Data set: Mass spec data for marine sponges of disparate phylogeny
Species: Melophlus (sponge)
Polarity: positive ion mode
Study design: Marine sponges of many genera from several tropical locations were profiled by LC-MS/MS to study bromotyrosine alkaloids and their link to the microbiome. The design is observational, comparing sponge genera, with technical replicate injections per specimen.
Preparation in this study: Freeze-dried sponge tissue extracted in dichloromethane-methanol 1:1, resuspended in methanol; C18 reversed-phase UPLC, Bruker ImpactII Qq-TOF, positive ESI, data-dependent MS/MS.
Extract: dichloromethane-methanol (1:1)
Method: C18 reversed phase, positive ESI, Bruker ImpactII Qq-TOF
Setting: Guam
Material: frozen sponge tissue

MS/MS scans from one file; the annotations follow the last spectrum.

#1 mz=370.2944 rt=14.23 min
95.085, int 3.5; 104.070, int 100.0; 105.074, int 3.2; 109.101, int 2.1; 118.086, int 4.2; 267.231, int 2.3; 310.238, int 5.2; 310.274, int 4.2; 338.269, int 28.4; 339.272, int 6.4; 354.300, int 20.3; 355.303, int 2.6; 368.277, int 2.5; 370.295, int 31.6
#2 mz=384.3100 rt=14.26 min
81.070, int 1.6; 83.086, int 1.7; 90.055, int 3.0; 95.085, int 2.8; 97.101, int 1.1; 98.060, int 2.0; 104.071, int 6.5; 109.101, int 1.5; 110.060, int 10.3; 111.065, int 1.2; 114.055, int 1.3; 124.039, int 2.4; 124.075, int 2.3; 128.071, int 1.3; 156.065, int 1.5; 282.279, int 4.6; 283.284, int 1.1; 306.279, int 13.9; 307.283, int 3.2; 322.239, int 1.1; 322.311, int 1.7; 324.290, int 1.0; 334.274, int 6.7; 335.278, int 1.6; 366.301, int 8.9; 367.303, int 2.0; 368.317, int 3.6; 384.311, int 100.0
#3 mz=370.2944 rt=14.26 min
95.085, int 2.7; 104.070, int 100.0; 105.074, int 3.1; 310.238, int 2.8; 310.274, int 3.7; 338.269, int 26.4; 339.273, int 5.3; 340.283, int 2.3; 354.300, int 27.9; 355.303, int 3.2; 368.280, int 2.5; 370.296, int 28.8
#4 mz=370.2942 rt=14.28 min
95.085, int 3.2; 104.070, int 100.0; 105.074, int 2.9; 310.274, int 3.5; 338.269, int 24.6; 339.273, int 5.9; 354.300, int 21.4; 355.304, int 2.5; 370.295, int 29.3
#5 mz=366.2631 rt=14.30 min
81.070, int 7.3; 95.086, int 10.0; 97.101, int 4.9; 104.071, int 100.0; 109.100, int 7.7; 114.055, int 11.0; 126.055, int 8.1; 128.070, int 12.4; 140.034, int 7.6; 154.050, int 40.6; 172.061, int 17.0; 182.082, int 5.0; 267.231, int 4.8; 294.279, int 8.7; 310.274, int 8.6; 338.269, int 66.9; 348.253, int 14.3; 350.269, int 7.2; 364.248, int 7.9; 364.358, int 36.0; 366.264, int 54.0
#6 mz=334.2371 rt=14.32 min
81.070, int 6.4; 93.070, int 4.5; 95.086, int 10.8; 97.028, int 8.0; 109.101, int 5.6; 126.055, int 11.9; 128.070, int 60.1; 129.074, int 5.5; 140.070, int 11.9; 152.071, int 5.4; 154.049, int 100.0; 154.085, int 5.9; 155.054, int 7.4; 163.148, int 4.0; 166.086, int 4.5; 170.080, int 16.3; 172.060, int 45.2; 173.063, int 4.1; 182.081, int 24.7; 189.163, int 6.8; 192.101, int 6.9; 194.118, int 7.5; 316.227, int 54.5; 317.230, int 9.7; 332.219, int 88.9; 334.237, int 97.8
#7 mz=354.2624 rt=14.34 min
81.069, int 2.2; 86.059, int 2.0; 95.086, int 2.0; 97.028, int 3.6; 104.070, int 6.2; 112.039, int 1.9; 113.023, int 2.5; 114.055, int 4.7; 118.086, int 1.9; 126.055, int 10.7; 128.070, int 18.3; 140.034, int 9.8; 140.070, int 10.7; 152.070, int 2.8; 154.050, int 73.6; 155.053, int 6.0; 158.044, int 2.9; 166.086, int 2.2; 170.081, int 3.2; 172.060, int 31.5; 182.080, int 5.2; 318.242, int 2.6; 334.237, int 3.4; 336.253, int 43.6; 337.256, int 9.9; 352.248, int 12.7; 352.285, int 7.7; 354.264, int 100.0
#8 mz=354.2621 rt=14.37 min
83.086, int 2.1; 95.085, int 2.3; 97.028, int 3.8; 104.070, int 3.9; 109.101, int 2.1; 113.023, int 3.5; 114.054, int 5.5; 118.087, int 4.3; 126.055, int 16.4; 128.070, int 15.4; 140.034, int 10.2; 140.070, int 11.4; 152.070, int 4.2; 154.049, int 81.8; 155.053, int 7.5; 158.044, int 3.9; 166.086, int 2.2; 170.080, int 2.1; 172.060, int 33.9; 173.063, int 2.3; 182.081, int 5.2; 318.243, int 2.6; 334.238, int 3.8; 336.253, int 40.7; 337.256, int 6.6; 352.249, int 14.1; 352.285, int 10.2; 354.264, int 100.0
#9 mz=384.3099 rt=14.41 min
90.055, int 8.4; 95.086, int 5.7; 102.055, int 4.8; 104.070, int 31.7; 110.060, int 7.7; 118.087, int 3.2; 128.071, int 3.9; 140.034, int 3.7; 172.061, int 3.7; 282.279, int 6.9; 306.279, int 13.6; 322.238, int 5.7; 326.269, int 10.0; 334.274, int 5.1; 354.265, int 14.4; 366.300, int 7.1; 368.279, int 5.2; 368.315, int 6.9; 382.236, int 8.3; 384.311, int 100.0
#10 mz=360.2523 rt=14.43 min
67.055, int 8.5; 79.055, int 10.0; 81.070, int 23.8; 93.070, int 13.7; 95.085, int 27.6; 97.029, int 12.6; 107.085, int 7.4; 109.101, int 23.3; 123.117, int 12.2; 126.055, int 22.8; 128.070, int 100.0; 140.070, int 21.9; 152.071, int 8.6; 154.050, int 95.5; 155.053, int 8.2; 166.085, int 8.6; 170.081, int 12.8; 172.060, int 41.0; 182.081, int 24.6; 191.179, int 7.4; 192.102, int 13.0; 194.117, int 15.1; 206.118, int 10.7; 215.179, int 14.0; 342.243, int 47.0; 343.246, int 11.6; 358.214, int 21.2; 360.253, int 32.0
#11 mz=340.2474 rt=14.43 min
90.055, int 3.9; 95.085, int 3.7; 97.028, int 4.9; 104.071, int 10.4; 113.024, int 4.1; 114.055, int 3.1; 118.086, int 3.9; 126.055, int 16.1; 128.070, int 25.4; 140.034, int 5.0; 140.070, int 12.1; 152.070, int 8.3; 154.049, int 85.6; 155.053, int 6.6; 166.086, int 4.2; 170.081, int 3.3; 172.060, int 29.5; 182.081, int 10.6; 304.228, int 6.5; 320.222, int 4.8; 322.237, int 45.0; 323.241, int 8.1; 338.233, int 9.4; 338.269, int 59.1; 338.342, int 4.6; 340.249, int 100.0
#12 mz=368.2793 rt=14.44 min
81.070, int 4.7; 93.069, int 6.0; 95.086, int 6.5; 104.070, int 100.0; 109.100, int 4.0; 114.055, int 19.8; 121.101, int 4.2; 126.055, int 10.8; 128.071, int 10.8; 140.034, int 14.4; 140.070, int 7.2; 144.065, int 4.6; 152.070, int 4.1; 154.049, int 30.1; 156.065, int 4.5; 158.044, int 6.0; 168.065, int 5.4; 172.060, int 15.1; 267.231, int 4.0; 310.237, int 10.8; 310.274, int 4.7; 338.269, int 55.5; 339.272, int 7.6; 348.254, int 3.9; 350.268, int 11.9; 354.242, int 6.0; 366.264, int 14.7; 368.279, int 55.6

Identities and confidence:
1 (370.2944): Composition C21H40NO4+; not identified further.
Peaks:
- 104.070 C4H10NO2+
- 118.086 C5H12NO2+
- 310.238 C18H32NO3+ loss of C3H8O
- 310.274 C19H36NO2+ loss of C2H4O2
- 338.269 C20H36NO3+ loss of CH4O
- 370.295 C21H40NO4+ (precursor)
2 (384.3100): Composition C22H42NO4+; not identified further.
Peaks:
- 81.070 C6H9+
- 83.086 C6H11+
- 90.055 C3H8NO2+
- 95.085 C7H11+
- 97.101 C7H13+
- 98.060 C5H8NO+
- 104.071 C4H10NO2+
- 109.101 C8H13+
- 110.060 C6H8NO+
- 114.055 C5H8NO2+
- 124.039 C6H6NO2+
- 124.075 C7H10NO+
- 128.071 C6H10NO2+
- 156.065 C7H10NO3+
- 282.279 C18H36NO+
- 306.279 C20H36NO+ loss of C2H6O3
- 322.239 C19H32NO3+ loss of C3H10O
- 322.311 C21H40NO+ loss of CH2O3
- 324.290 C20H38NO2+ loss of C2H4O2
- 334.274 C21H36NO2+ loss of CH6O2
- 366.301 C22H40NO3+ loss of H2O
- 384.311 C22H42NO4+ (precursor)
3 (370.2944): Composition C21H40NO4+; not identified further.
Peaks:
- 104.070 C4H10NO2+
- 338.269 C20H36NO3+ loss of CH4O
- 370.296 C21H40NO4+ (precursor)
4 (370.2942): Composition C21H40NO4+; not identified further.
Peaks:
- 104.070 C4H10NO2+
- 338.269 C20H36NO3+ loss of CH4O
- 370.295 C21H40NO4+ (precursor)
5 (366.2631): Composition C21H36NO4+; not identified further.
Peaks:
- 81.070 C6H9+
- 95.086 C7H11+
- 97.101 C7H13+
- 104.071 C4H10NO2+
- 109.100 C8H13+
- 114.055 C5H8NO2+
- 126.055 C6H8NO2+
- 128.070 C6H10NO2+
- 140.034 C6H6NO3+
- 154.050 C7H8NO3+
- 172.061 C7H10NO4+
- 182.082 C9H12NO3+
- 267.231 C17H31O2+ loss of C4H5NO2
- 294.279 C19H36NO+ loss of C2O3
- 310.274 C19H36NO2+ loss of C2O2
- 338.269 C20H36NO3+ loss of CO
- 348.253 C21H34NO3+ loss of H2O
- 366.264 C21H36NO4+ (precursor)
6 (334.2371): Composition C20H32NO3+; not identified further.
Peaks:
- 81.070 C6H9+
- 93.070 C7H9+
- 95.086 C7H11+
- 97.028 C5H5O2+
- 109.101 C8H13+
- 126.055 C6H8NO2+
- 128.070 C6H10NO2+
- 140.070 C7H10NO2+
- 152.071 C8H10NO2+
- 154.049 C7H8NO3+
- 154.085 C8H12NO2+
- 163.148 C12H19+
- 166.086 C9H12NO2+
- 170.080 C8H12NO3+
- 182.081 C9H12NO3+
- 189.163 C14H21+
- 192.101 C11H14NO2+
- 194.118 C11H16NO2+
- 316.227 C20H30NO2+ loss of H2O
- 334.237 C20H32NO3+ (precursor)
7 (354.2624): C20H36NO4+; most likely C20H35NO4 as [M+H]+. No structure assigned.
Peaks:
- 97.028 C5H5O2+
- 104.070 C4H10NO2+
- 114.055 C5H8NO2+
- 126.055 C6H8NO2+
- 128.070 C6H10NO2+
- 140.034 C6H6NO3+
- 140.070 C7H10NO2+
- 154.050 C7H8NO3+
- 170.081 C8H12NO3+
- 172.060 C7H10NO4+
- 182.080 C9H12NO3+
- 336.253 C20H34NO3+ loss of H2O
- 354.264 C20H36NO4+ (precursor)
8 (354.2621): C20H36NO4+; most likely C20H35NO4 as [M+H]+. No structure assigned.
Peaks:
- 97.028 C5H5O2+
- 104.070 C4H10NO2+
- 113.023 C5H5O3+
- 114.054 C5H8NO2+
- 118.087 C5H12NO2+
- 126.055 C6H8NO2+
- 128.070 C6H10NO2+
- 140.034 C6H6NO3+
- 140.070 C7H10NO2+
- 152.070 C8H10NO2+
- 154.049 C7H8NO3+
- 158.044 C6H8NO4+
- 172.060 C7H10NO4+
- 182.081 C9H12NO3+
- 336.253 C20H34NO3+ loss of H2O
- 354.264 C20H36NO4+ (precursor)
9 (384.3099): Composition C22H42NO4+; not identified further.
Peaks:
- 90.055 C3H8NO2+
- 95.086 C7H11+
- 102.055 C4H8NO2+
- 104.070 C4H10NO2+
- 110.060 C6H8NO+
- 118.087 C5H12NO2+
- 128.071 C6H10NO2+
- 140.034 C6H6NO3+
- 172.061 C7H10NO4+
- 282.279 C18H36NO+
- 306.279 C20H36NO+ loss of C2H6O3
- 322.238 C19H32NO3+ loss of C3H10O
- 326.269 C19H36NO3+ loss of C3H6O
- 334.274 C21H36NO2+ loss of CH6O2
- 354.265 C20H36NO4+ loss of C2H6
- 366.300 C22H40NO3+ loss of H2O
- 368.279 C21H38NO4+ loss of CH4
- 384.311 C22H42NO4+ (precursor)
10 (360.2523): C22H34NO3+; most likely C22H33NO3 as [M+H]+. No structure assigned.
Peaks:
- 67.055 C5H7+
- 79.055 C6H7+
- 81.070 C6H9+
- 93.070 C7H9+
- 95.085 C7H11+
- 97.029 C5H5O2+
- 107.085 C8H11+
- 109.101 C8H13+
- 123.117 C9H15+
- 126.055 C6H8NO2+
- 128.070 C6H10NO2+
- 140.070 C7H10NO2+
- 152.071 C8H10NO2+
- 154.050 C7H8NO3+
- 166.085 C9H12NO2+
- 170.081 C8H12NO3+
- 182.081 C9H12NO3+
- 191.179 C14H23+
- 192.102 C11H14NO2+
- 194.117 C11H16NO2+
- 206.118 C12H16NO2+
- 215.179 C16H23+
- 342.243 C22H32NO2+ loss of H2O
- 360.253 C22H34NO3+ (precursor)
11 (340.2474): C19H34NO4+; most likely C19H33NO4 as [M+H]+. No structure assigned.
Peaks:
- 90.055 C3H8NO2+
- 95.085 C7H11+
- 97.028 C5H5O2+
- 104.071 C4H10NO2+
- 113.024 C5H5O3+
- 118.086 C5H12NO2+
- 126.055 C6H8NO2+
- 128.070 C6H10NO2+
- 140.034 C6H6NO3+
- 140.070 C7H10NO2+
- 152.070 C8H10NO2+
- 154.049 C7H8NO3+
- 166.086 C9H12NO2+
- 172.060 C7H10NO4+
- 182.081 C9H12NO3+
- 304.228 C19H30NO2+ loss of 2 H2O
- 322.237 C19H32NO3+ loss of H2O
- 340.249 C19H34NO4+ (precursor)
12 (368.2793): Composition C21H38NO4+; not identified further.
Peaks:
- 81.070 C6H9+
- 93.069 C7H9+
- 95.086 C7H11+
- 104.070 C4H10NO2+
- 109.100 C8H13+
- 114.055 C5H8NO2+
- 121.101 C9H13+
- 126.055 C6H8NO2+
- 128.071 C6H10NO2+
- 140.034 C6H6NO3+
- 140.070 C7H10NO2+
- 144.065 C6H10NO3+
- 152.070 C8H10NO2+
- 154.049 C7H8NO3+
- 156.065 C7H10NO3+
- 158.044 C6H8NO4+
- 168.065 C8H10NO3+
- 172.060 C7H10NO4+
- 267.231 C17H31O2+
- 310.237 C18H32NO3+ loss of C3H6O
- 310.274 C19H36NO2+ loss of C2H2O2
- 338.269 C20H36NO3+ loss of CH2O
- 350.268 C21H36NO3+ loss of H2O
- 368.279 C21H38NO4+ (precursor)
